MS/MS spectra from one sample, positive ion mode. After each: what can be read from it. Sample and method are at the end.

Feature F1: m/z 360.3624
strong (> 15 %):
91.054 [C7H7+], 268.300 [C18H38N+ (C7H8 lost)], 360.362 [precursor]
weak (≤ 15 %):
58.065 [C3H8N+], 74.097, 92.057, 151.073, 163.075, 269.303
Cetalkonium, CCCCCCCCCCCCCCCC[N+](C)(C)Cc1ccccc1 or a close isomer (C25H46N, [M]+). Class: Benzene and substituted derivatives. tR 466 s.
Candidates for C25H46N [M]+, with the chance of each: Cetalkonium, CCCCCCCCCCCCCCCC[N+](C)(C)Cc1ccccc1 0.96; something else 0.04

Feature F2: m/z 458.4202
strong (> 15 %):
98.096 [C6H12N+], 156.138 [C9H18NO+], 174.149 [C9H20NO2+], 325.310 [C21H41O2+], 458.420 [precursor]
weak (≤ 15 %):
57.070 [C4H9+], 71.086 [C5H11+], 81.070 [C6H9+], 85.101 [C6H13+], 95.085 [C7H11+], 116.107 [C6H14NO+], 184.073, 326.311, 412.157
The ion is C27H56NO4+. Class: Fatty Acyls. tR 480 s.

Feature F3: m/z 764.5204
strong (> 15 %):
57.070 [C4H9+], 67.054 [C5H7+], 71.086 [C5H11+], 81.070 [C6H9+], 91.054 [C7H7+], 95.086 [C7H11+], 184.073 [C5H15NO4P+], 623.502 [C41H67O4+], 624.506
weak (≤ 15 %):
79.054 [C6H7+], 83.086 [C6H11+], 85.101 [C6H13+], 93.070 [C7H9+], 109.101 [C8H13+]
The ion is C43H75NO8P+. Class: Glycerophospholipids. tR 498 s.

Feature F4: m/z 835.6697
strong (> 15 %):
86.096 [C5H12N+], 146.982 [C2H5NaO4P+], 184.073, 651.534, 652.600 [C42H79NNaO2+], 653.606, 776.591 [C44H84NNaO6P+ (C3H9N lost)], 777.596, 835.668 [precursor]
weak (≤ 15 %):
67.054 [C5H7+], 71.086 [C5H11+], 81.070 [C6H9+], 95.086 [C7H11+], 185.077
The ion is C47H93N2NaO6P+. Class: Sphingolipids. tR 556 s.

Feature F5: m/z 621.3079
strong (> 15 %):
57.070 [C4H9+], 215.143 [C15H19O+], 223.052 [C11H12O3P+], 241.063 [C11H14O4P+], 271.206 [C19H27O+], 279.115 [C15H20O3P+], 335.177 [C19H28O3P+], 453.123 [C21H27O7P2+], 509.185 [C25H35O7P2+], 565.248 [C29H43O7P2+ (C4H8 lost)], 621.311 [precursor]
weak (≤ 15 %):
147.117 [C11H15+], 184.074 [C9H12O4+•], 433.152
Likely formula C33H50O7P2 ([M+H]+, ion C33H51O7P2+). Class: Benzene and substituted derivatives. tR 557 s.
Candidates for C33H50O7P2 [M+H]+, with the chance of each: CC(C)(C)c1ccc(OP2OCC3(CO2)COP(=O)(Oc2ccc(C(C)(C)C)cc2C(C)(C)C)OC3)c(C(C)(C)C)c1 0.30; CC(C)(C)c1ccc(OP2(=O)OCC3(CO2)COP(=O)(c2ccc(C(C)(C)C)cc2C(C)(C)C)OC3)c(C(C)(C)C)c1 (in silico) 0.03; something else 0.67

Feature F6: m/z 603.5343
strong (> 15 %):
55.055 [C4H7+], 57.070 [C4H9+], 67.054 [C5H7+], 69.070 [C5H9+], 81.070 [C6H9+], 83.086 [C6H11+], 93.070 [C7H9+], 95.086 [C7H11+], 97.101 [C7H13+], 109.101 [C8H13+], 121.101 [C9H13+], 135.117 [C10H15+], 603.535 [precursor]
weak (≤ 15 %):
265.253 [C18H33O+]
Likely formula C39H72O5 ([M+H-H2O]+, ion C39H71O4+). Class: Glycerolipids. tR 599 s.

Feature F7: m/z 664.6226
strong (> 15 %):
60.045 [C2H6NO+], 81.070 [C6H9+], 95.085 [C7H11+], 227.200 [C14H27O2+], 262.253 [C18H32N+], 280.264 [C18H34NO+], 298.274 [C18H36NO2+], 646.613 [C42H80NO3+ (H2O lost)], 647.616, 664.623 [precursor]
weak (≤ 15 %):
59.049 [C3H7O+], 83.086 [C6H11+], 316.284 [C18H38NO3+], 628.600
The ion is C42H82NO4+. tR 601 s.

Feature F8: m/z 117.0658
strong (> 15 %):
58.065 [C3H8N+ (CHNO2 lost)], 59.061 [C2H7N2+ (C2H2O2 lost)], 60.045 [C2H6NO+ (C2H3NO lost)], 70.065, 71.060 [C3H7N2+ (CH2O2 lost)], 72.044 [C3H6NO+ (CH3NO lost)], 72.081, 75.055 [C2H7N2O+ (C2H2O lost)], 85.040 [C3H5N2O+ (CH4O lost)], 100.039 [C4H6NO2+ (NH3 lost)], 100.076
weak (≤ 15 %):
56.050 [C3H6N+ (CH3NO2 lost)], 58.029 [C2H4NO+ (C2H5NO lost)], 100.112
Likely formula C4H8N2O2 ([M+H]+, ion C4H9N2O2+). tR 628 s.
Candidates for C4H8N2O2 [M+H]+, with the chance of each: CC(=O)NNC(C)=O 0.11; N-Acetylglycinamide, CC(=O)NCC(N)=O 0.04; something else 0.85

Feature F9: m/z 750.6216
strong (> 15 %):
57.070 [C4H9+], 67.054 [C5H7+], 71.086 [C5H11+], 81.070 [C6H9+], 95.086 [C7H11+], 109.101 [C8H13+], 453.357 [C27H49O5+], 477.357, 575.503
weak (≤ 15 %):
59.049 [C3H7O+], 93.070 [C7H9+], 184.073, 478.361, 576.507
The ion is C43H85NNaO7+. Another ion of the same compound would help confirm this. tR 628 s.

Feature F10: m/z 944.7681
strong (> 15 %):
67.054 [C5H7+], 79.054 [C6H7+], 81.070 [C6H9+], 83.086 [C6H11+], 91.054 [C7H7+], 93.070 [C7H9+], 95.086 [C7H11+], 107.086 [C8H11+], 109.101 [C8H13+], 119.085 [C9H11+], 121.101 [C9H13+], 133.101 [C10H13+], 599.503 [C39H67O4+], 647.501
Lipid: TG 58:10 (C61H98O6, [M+NH4]+). tR 629 s.

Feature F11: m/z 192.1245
strong (> 15 %):
109.076 [C6H9N2+ (C3H5N3 lost)], 110.071 [C5H8N3+ (C4H6N2 lost)], 111.079, 112.087 [C5H10N3+ (C4H4N2 lost)], 149.082 [C7H9N4+ (C2H5N lost)], 150.102 [C8H12N3+ (CH2N2 lost)], 151.098 [C7H11N4+ (C2H3N lost)], 174.055, 175.098 [C9H11N4+ (NH3 lost)], 192.124 [precursor]
weak (≤ 15 %):
83.060 [C4H7N2+], 124.087 [C6H10N3+ (C3H4N2 lost)], 134.071 [C7H8N3+ (C2H6N2 lost)], 148.087 [C8H10N3+ (CH4N2 lost)]
The ion is C9H14N5+. tR 645 s.

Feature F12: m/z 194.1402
strong (> 15 %):
70.065 [C4H8N+], 83.060 [C4H7N2+], 89.060, 96.081 [C6H10N+ (C3H6N4 lost)], 110.071 [C5H8N3+ (C4H8N2 lost)], 111.092 [C6H11N2+ (C3H5N3 lost)], 112.087 [C5H10N3+ (C4H6N2 lost)], 136.087 [C7H10N3+ (C2H6N2 lost)], 138.066, 151.098 [C7H11N4+ (C2H5N lost)], 152.118 [C8H14N3+ (CH2N2 lost)], 153.114 [C7H13N4+ (C2H3N lost)], 177.113, 194.140 [precursor]
The ion is C9H16N5+. tR 660 s.

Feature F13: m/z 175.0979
strong (> 15 %):
82.053, 93.045 [C5H5N2+ (C4H6N2 lost)], 111.055, 133.063 [C7H7N3+•], 134.071 [C7H8N3+ (C2H3N lost)], 135.067 [C6H7N4+ (C3H4 lost)], 135.079 [C7H9N3+•], 148.087 [C8H10N3+ (HCN lost)], 175.098 [precursor]
weak (≤ 15 %):
83.060 [C4H7N2+ (C5H4N2 lost)], 95.060 [C5H7N2+ (C4H4N2 lost)], 107.060 [C6H7N2+ (C3H4N2 lost)], 132.081, 136.074
The ion is C9H11N4+. tR 668 s.

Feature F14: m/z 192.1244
strong (> 15 %):
109.076 [C6H9N2+ (C3H5N3 lost)], 110.071 [C5H8N3+ (C4H6N2 lost)], 111.079, 112.087 [C5H10N3+ (C4H4N2 lost)], 124.087 [C6H10N3+ (C3H4N2 lost)], 134.071 [C7H8N3+ (C2H6N2 lost)], 149.082 [C7H9N4+ (C2H5N lost)], 150.102 [C8H12N3+ (CH2N2 lost)], 151.098 [C7H11N4+ (C2H3N lost)], 175.098 [C9H11N4+ (NH3 lost)], 192.124 [precursor]
weak (≤ 15 %):
83.060 [C4H7N2+], 152.105 [C7H12N4+•], 174.055
The ion is C9H14N5+. tR 670 s.

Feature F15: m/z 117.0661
strong (> 15 %):
58.029 [C2H4NO+ (C2H5NO lost)], 58.065 [C3H8N+ (CHNO2 lost)], 59.061 [C2H7N2+ (C2H2O2 lost)], 60.045 [C2H6NO+ (C2H3NO lost)], 70.065, 71.061 [C3H7N2+ (CH2O2 lost)], 72.044 [C3H6NO+ (CH3NO lost)], 72.081, 75.055 [C2H7N2O+ (C2H2O lost)], 76.039 [C2H6NO2+ (C2H3N lost)], 85.040 [C3H5N2O+ (CH4O lost)], 95.049, 100.039 [C4H6NO2+ (NH3 lost)], 100.076
Likely formula C4H8N2O2 ([M+H]+, ion C4H9N2O2+). tR 672 s.

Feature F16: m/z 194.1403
strong (> 15 %):
59.061 [C2H7N2+], 83.060 [C4H7N2+], 89.060, 96.081 [C6H10N+ (C3H6N4 lost)], 110.071 [C5H8N3+ (C4H8N2 lost)], 111.092 [C6H11N2+ (C3H5N3 lost)], 112.087 [C5H10N3+ (C4H6N2 lost)], 136.087 [C7H10N3+ (C2H6N2 lost)], 138.066, 151.097 [C7H11N4+ (C2H5N lost)], 152.118 [C8H14N3+ (CH2N2 lost)], 153.113 [C7H13N4+ (C2H3N lost)], 177.113, 194.140 [precursor]
The ion is C9H16N5+. tR 683 s.

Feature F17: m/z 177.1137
strong (> 15 %):
82.053, 88.022, 95.060 [C5H7N2+ (C4H6N2 lost)], 109.076 [C6H9N2+ (C3H4N2 lost)], 110.071 [C5H8N3+ (C4H5N lost)], 119.049, 134.071 [C7H8N3+ (C2H5N lost)], 135.067 [C6H7N4+ (C3H6 lost)], 135.079 [C7H9N3+•], 136.087 [C7H10N3+ (C2H3N lost)], 137.082 [C6H9N4+ (C3H4 lost)], 177.114 [precursor]
weak (≤ 15 %):
122.071 [C6H8N3+ (C3H5N lost)], 137.095 [C7H11N3+•]
Tentative composition C9H13N4+. Co-elutes with F16, which gives this ion as a fragment: possibly formed in the source. tR 685 s.

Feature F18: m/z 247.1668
strong (> 15 %):
124.087 [C6H10N3+], 161.082 [C8H9N4+ (C4H10N2 lost)], 179.093, 247.167 [precursor]
weak (≤ 15 %):
136.087 [C7H10N3+], 137.082 [C6H9N4+], 148.087, 165.077, 165.113 [C8H13N4+ (C4H6N2 lost)], 189.113 [C10H13N4+ (C2H6N2 lost)], 202.109 [C10H12N5+ (C2H7N lost)], 205.120, 207.088, 220.120
The ion is C12H19N6+. tR 718 s.

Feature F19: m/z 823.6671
strong (> 15 %):
86.096 [C5H12N+], 146.982 [C2H5NaO4P+], 184.073, 640.600 [C41H79NNaO2+], 641.604, 764.591 [C43H84NNaO6P+ (C3H9N lost)], 765.596, 823.666 [precursor]
weak (≤ 15 %):
71.073, 120.966, 162.956, 164.008 [C2H8NNaO4P+], 626.584 [C40H77NNaO2+], 764.470
[M+Na]+ of SM 41:1;O2, C46H93N2O6P. tR 724 s.

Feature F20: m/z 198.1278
strong (> 15 %):
91.054 [C7H7+], 198.128 [precursor]
weak (≤ 15 %):
92.058, 106.065 [C7H8N+ (C7H8 lost)], 125.023, 139.039, 142.050, 153.091, 181.086, 181.101 [C14H13+ (NH3 lost)]
The ion is C14H16N+. Class: Benzene and substituted derivatives. tR 725 s.

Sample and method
MS platform: Q Exactive
Study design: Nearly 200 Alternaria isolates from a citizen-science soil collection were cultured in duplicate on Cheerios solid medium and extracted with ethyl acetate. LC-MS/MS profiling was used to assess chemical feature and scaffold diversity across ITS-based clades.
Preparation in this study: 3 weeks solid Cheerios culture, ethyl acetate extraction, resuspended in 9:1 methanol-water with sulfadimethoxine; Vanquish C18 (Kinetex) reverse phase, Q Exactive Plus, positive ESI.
Sample metadata: material: altertoxin II; run type: standard; extract: ethyl acetate; method: C18 reverse phase, positive ESI, Q Exactive
Title: Chemical and Genetic Fungal Diversity
